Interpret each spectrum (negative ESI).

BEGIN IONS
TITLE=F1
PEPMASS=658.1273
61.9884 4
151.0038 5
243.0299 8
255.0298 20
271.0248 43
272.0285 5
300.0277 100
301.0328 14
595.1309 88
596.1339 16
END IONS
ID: No confident match or formula. CE 27.5.

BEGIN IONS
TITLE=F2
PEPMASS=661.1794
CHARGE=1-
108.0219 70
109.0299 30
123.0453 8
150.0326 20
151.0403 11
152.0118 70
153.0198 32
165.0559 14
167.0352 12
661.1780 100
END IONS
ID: Ion C31H33O16-, likely [M-H]- of C31H34O16; structure open. CE 27.5.
Peak formulas, by exact mass: 661.1780 = C31H33O16- (precursor); 167.0352 = C8H7O4-; 165.0559 = C9H9O3-; 153.0198 = C7H5O4-; 152.0118 = C7H4O4-•; 151.0403 = C8H7O3-; 150.0326 = C8H6O3-•; 123.0453 = C7H7O2-; 109.0299 = C6H5O2-; 108.0219 = C6H4O2-•

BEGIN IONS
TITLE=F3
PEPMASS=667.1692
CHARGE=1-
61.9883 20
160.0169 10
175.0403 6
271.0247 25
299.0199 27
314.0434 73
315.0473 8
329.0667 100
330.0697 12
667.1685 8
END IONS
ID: Ion formula C33H31O15-; adduct and structure open. CE 27.5.
Peak formulas, by exact mass: 667.1685 = C33H31O15- (precursor); 329.0667 = C17H13O7-; 314.0434 = C16H10O7-•; 175.0403 = C10H7O3-

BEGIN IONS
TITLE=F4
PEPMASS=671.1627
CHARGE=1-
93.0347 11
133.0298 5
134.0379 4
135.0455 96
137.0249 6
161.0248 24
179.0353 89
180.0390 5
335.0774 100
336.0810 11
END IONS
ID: Ion formula C32H31O16-; adduct and structure open. Class: Cinnamic acids and derivatives. CE 27.5.
Peak formulas, by exact mass: 335.0774 = C16H15O8-; 179.0353 = C9H7O4-; 161.0248 = C9H5O3-; 137.0249 = C7H5O3-; 135.0455 = C8H7O2-; 133.0298 = C8H5O2-; 93.0347 = C6H5O-

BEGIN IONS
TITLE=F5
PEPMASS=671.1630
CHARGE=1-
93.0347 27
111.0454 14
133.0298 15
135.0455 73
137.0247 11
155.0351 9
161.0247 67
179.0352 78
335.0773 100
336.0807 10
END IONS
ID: Ion formula C32H31O16-; adduct and structure open. Class: Cinnamic acids and derivatives. CE 27.5.
Peak formulas, by exact mass: 335.0773 = C16H15O8-; 179.0352 = C9H7O4-; 161.0247 = C9H5O3-; 155.0351 = C7H7O4-; 137.0247 = C7H5O3-; 135.0455 = C8H7O2-; 133.0298 = C8H5O2-; 111.0454 = C6H7O2-; 93.0347 = C6H5O-

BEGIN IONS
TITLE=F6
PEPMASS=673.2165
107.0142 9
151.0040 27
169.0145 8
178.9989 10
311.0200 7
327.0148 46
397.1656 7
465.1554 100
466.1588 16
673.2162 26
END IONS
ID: Unassigned. CE 27.5.

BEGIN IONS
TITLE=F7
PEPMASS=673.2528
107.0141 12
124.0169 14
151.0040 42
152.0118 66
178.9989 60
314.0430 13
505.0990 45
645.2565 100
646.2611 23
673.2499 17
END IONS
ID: Unassigned. CE 27.5.

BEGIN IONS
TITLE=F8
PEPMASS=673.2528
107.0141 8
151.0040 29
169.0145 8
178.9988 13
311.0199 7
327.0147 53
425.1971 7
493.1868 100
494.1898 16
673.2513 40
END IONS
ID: No confident match or formula. CE 27.5.

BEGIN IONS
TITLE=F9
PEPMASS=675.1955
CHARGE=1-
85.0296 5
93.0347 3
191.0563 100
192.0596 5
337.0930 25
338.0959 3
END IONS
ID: Ion formula C32H35O16-; adduct and structure open. CE 27.5.
Peak formulas, by exact mass: 337.0930 = C16H17O8-; 191.0563 = C7H11O6-; 85.0296 = C4H5O2-

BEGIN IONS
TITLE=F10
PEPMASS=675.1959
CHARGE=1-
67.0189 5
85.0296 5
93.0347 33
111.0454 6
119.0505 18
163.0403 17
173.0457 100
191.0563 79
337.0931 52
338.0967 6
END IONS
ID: Ion formula C32H35O16-; adduct and structure open. CE 27.5.
Peak formulas, by exact mass: 337.0931 = C16H17O8-; 191.0563 = C7H11O6-; 173.0457 = C7H9O5-; 163.0403 = C9H7O3-; 119.0505 = C8H7O-; 111.0454 = C6H7O2-; 93.0347 = C6H5O-; 85.0296 = C4H5O2-; 67.0189 = C4H3O-

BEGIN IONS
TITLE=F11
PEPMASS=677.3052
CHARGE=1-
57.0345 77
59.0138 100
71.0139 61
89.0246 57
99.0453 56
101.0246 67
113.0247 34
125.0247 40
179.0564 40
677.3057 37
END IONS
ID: Ion C31H49O16-, likely [M-H]- of C31H50O16; structure open. CE 27.5.
Peak formulas, by exact mass: 677.3057 = C31H49O16- (precursor); 179.0564 = C6H11O6-; 125.0247 = C6H5O3-; 113.0247 = C5H5O3-; 101.0246 = C4H5O3-; 99.0453 = C5H7O2-; 89.0246 = C3H5O3-; 71.0139 = C3H3O2-; 59.0138 = C2H3O2-; 57.0345 = C3H5O-

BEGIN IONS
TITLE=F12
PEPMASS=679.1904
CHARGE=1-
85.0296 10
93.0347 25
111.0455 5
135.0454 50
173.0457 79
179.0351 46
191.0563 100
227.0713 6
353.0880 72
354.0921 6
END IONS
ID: Ion C31H35O17-, likely [M-H]- of C31H36O17; structure open. Class: Organooxygen compounds. CE 27.5.
Peak formulas, by exact mass: 353.0880 = C16H17O9-; 227.0713 = C14H11O3-; 191.0563 = C7H11O6-; 179.0351 = C9H7O4-; 173.0457 = C7H9O5-; 135.0454 = C8H7O2-; 111.0455 = C6H7O2-; 93.0347 = C6H5O-; 85.0296 = C4H5O2-

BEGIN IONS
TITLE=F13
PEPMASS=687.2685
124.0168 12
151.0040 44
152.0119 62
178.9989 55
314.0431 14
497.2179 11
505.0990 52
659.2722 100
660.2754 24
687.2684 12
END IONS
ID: No annotation. CE 27.5.

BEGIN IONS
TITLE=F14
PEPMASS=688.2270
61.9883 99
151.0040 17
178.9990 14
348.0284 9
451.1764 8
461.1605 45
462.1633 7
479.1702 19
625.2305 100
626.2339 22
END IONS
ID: Unassigned. CE 27.5.

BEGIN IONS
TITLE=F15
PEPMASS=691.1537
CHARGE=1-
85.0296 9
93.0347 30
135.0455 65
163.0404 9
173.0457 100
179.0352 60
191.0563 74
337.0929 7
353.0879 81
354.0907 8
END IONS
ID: Ion C31H31O18-, likely [M-H]- of C31H32O18; structure open. Class: Organooxygen compounds. CE 27.5.
Peak formulas, by exact mass: 353.0879 = C16H17O9-; 337.0929 = C16H17O8-; 191.0563 = C7H11O6-; 179.0352 = C9H7O4-; 173.0457 = C7H9O5-; 163.0404 = C9H7O3-; 135.0455 = C8H7O2-; 93.0347 = C6H5O-; 85.0296 = C4H5O2-

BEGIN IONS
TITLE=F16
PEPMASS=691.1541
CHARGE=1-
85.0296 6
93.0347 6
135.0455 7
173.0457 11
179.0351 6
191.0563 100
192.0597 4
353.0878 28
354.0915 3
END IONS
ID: Ion C31H31O18-, likely [M-H]- of C31H32O18; structure open. Class: Organooxygen compounds. CE 27.5.
Peak formulas, by exact mass: 353.0878 = C16H17O9-; 191.0563 = C7H11O6-; 179.0351 = C9H7O4-; 173.0457 = C7H9O5-; 135.0455 = C8H7O2-; 93.0347 = C6H5O-; 85.0296 = C4H5O2-

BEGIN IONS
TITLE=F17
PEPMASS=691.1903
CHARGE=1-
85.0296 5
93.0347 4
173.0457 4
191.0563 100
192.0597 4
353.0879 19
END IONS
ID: Ion C32H35O17-, likely [M-H]- of C32H36O17; structure open. Class: Organooxygen compounds. CE 27.5.
Peak formulas, by exact mass: 353.0879 = C16H17O9-; 191.0563 = C7H11O6-; 85.0296 = C4H5O2-

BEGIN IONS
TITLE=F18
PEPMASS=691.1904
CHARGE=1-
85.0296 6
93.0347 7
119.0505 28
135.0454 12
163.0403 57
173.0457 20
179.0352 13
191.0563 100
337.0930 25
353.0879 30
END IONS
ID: Ion formula C32H35O17-; adduct and structure open. Class: Organooxygen compounds. CE 27.5.
Peak formulas, by exact mass: 353.0879 = C16H17O9-; 337.0930 = C16H17O8-; 191.0563 = C7H11O6-; 179.0352 = C9H7O4-; 173.0457 = C7H9O5-; 163.0403 = C9H7O3-; 135.0454 = C8H7O2-; 119.0505 = C8H7O-; 93.0347 = C6H5O-; 85.0296 = C4H5O2-

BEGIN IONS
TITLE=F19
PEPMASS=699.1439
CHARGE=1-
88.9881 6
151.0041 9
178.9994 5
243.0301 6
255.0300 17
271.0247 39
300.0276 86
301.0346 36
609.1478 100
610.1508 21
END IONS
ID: Ion C29H31O20-, likely [M+HCOO]- of C28H30O18; structure open. Class: Flavonoids. CE 27.5.
Peak formulas, by exact mass: 609.1478 = C27H29O16- (loss of C2H2O4); 301.0346 = C15H9O7-; 300.0276 = C15H8O7-•; 243.0301 = C13H7O5-; 88.9881 = C2HO4-

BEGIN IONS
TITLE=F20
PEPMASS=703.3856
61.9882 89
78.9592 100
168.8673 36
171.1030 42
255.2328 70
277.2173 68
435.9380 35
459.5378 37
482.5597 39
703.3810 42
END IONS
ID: Unassigned. CE 27.5.

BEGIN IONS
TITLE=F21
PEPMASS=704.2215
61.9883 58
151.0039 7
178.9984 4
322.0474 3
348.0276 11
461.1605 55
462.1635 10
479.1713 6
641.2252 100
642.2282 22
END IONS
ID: No annotation. CE 27.5.

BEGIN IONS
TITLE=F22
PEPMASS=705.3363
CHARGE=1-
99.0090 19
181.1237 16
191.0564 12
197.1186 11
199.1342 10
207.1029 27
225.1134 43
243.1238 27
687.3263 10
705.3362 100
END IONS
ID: Ion C33H53O16-, likely [M-H]- of C33H54O16; structure open. CE 27.5.
Peak formulas, by exact mass: 705.3362 = C33H53O16- (precursor); 687.3263 = C33H51O15- (loss of H2O); 243.1238 = C12H19O5-; 225.1134 = C12H17O4-; 207.1029 = C12H15O3-; 199.1342 = C11H19O3-; 197.1186 = C11H17O3-; 191.0564 = C7H11O6-; 181.1237 = C11H17O2-; 99.0090 = C4H3O3-

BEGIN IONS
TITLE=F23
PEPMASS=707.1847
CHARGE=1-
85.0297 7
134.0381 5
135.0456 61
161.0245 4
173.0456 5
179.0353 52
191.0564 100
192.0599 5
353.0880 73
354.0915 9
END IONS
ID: Ion formula C32H35O18-; adduct and structure open. Class: Organooxygen compounds. CE 27.5.
Peak formulas, by exact mass: 353.0880 = C16H17O9-; 191.0564 = C7H11O6-; 179.0353 = C9H7O4-; 173.0456 = C7H9O5-; 161.0245 = C9H5O3-; 135.0456 = C8H7O2-; 85.0297 = C4H5O2-

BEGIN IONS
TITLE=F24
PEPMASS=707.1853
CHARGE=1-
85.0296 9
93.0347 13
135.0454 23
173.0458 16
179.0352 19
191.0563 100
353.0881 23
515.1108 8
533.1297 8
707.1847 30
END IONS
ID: Ion formula C32H35O18-; adduct and structure open. Class: Organooxygen compounds. CE 27.5.
Peak formulas, by exact mass: 707.1847 = C32H35O18- (precursor); 533.1297 = C25H25O13-; 353.0881 = C16H17O9-; 191.0563 = C7H11O6-; 179.0352 = C9H7O4-; 173.0458 = C7H9O5-; 135.0454 = C8H7O2-; 93.0347 = C6H5O-; 85.0296 = C4H5O2-

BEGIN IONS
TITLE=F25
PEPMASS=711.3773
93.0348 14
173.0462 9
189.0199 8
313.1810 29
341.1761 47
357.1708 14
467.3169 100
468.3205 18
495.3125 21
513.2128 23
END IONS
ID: Unknown. CE 27.5.

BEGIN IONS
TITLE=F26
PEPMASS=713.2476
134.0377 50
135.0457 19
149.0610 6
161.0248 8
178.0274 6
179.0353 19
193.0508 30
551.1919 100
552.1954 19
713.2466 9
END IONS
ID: Unassigned. CE 27.5.

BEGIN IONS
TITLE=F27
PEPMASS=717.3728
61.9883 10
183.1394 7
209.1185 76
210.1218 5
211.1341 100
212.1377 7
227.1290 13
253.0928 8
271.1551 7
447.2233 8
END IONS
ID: No annotation. CE 27.5.

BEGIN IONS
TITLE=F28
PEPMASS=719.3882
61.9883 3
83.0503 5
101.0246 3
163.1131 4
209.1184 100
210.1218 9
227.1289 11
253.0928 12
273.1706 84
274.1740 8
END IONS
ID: No confident match or formula. CE 27.5.

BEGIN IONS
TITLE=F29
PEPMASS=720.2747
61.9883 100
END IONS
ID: No annotation. CE 27.5.

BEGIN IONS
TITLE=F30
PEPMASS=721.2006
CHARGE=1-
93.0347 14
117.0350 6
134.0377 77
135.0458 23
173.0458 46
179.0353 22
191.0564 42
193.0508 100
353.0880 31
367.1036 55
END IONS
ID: Ion formula C33H37O18-; adduct and structure open. Class: Organooxygen compounds. CE 27.5.
Peak formulas, by exact mass: 367.1036 = C17H19O9-; 353.0880 = C16H17O9-; 193.0508 = C10H9O4-; 191.0564 = C7H11O6-; 179.0353 = C9H7O4-; 173.0458 = C7H9O5-; 135.0458 = C8H7O2-; 134.0377 = C8H6O2-•; 117.0350 = C8H5O-; 93.0347 = C6H5O-

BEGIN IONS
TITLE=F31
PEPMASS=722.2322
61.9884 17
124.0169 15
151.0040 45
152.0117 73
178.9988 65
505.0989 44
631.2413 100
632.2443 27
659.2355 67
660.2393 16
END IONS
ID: Unknown. CE 27.5.

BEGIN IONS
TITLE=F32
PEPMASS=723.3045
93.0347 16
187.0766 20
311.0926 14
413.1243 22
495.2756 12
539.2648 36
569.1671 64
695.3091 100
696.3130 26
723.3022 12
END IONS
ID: Unknown. CE 27.5.

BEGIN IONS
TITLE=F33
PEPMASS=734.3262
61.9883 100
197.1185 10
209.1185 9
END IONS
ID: Unassigned. CE 27.5.

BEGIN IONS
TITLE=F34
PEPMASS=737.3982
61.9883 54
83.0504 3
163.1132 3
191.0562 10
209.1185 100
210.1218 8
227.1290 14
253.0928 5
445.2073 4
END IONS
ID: No confident match or formula. CE 27.5.

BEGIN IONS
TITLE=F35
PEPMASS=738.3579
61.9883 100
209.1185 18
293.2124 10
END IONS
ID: Not annotated. CE 27.5.

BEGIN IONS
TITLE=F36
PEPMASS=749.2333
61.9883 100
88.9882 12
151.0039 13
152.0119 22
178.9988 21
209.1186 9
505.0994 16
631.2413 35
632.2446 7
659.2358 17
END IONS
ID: Unknown. CE 27.5.

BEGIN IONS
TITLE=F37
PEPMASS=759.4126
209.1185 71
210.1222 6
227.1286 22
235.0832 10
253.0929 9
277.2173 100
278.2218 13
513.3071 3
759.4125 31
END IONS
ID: No annotation. CE 27.5.

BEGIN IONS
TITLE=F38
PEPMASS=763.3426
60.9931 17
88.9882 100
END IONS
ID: No confident match or formula. CE 27.5.

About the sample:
Study organism: Houttuynia cordata
Acquired on: Q Exactive
Project: Reference metabolome of Houttuynia cordata, several tissues, redundant spectra removed
